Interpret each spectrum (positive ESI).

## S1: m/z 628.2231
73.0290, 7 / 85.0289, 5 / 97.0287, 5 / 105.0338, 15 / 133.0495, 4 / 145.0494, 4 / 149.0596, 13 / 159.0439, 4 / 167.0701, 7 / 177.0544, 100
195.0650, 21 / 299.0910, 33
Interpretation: Likely formula C28H34O15 ([M+NH4]+, ion C28H38NO15+). Retention 4.9 min.
Peak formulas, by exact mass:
- 299.0910 = C17H15O5+
- 195.0650 = C10H11O4+
- 177.0544 = C10H9O3+
- 167.0701 = C9H11O3+
- 159.0439 = C10H7O2+
- 149.0596 = C9H9O2+
- 145.0494 = C6H9O4+
- 133.0495 = C5H9O4+
- 105.0338 = C7H5O+
- 97.0287 = C5H5O2+
- 85.0289 = C4H5O2+
- 73.0290 = C3H5O2+

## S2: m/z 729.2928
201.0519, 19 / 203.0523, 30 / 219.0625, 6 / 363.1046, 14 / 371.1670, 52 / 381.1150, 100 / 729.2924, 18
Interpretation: Likely formula C32H50O17 ([M+Na]+, ion C32H50NaO17+). Retention 4.9 min.
Peak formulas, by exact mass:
- 729.2924 = precursor
- 381.1150 = C16H22NaO9+
- 371.1670 = C16H28NaO8+
- 363.1046 = C16H20NaO8+
- 219.0625 = C10H12NaO4+
- 203.0523 = C6H12NaO6+
- 201.0519 = C10H10NaO3+

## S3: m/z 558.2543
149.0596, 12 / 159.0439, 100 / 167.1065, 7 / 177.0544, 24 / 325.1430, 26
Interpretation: Likely formula C26H36O12 ([M+NH4]+, ion C26H40NO12+). Retention 5.0 min.
Peak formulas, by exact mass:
- 177.0544 = C10H9O3+
- 167.1065 = C10H15O2+
- 159.0439 = C10H7O2+
- 149.0596 = C9H9O2+

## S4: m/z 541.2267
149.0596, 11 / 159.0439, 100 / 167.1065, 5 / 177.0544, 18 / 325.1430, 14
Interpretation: Ion formula C26H37O12+; adduct and structure open. Retention 5.0 min.
Peak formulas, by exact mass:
- 177.0544 = C10H9O3+
- 167.1065 = C10H15O2+
- 159.0439 = C10H7O2+
- 149.0596 = C9H9O2+

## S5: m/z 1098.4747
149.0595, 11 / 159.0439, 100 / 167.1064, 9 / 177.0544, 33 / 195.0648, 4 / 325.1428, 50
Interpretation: Likely formula C26H36O12 ([2M+NH4]+, ion C52H76NO24+). This ion alone may not settle the call. Retention 5.0 min.
Peak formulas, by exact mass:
- 325.1428 = C20H21O4+
- 195.0648 = C10H11O4+
- 177.0544 = C10H9O3+
- 167.1064 = C10H15O2+
- 159.0439 = C10H7O2+
- 149.0595 = C9H9O2+

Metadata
Sample origin: Rotheca myricoides
Instrument: Orbitrap Fusion
This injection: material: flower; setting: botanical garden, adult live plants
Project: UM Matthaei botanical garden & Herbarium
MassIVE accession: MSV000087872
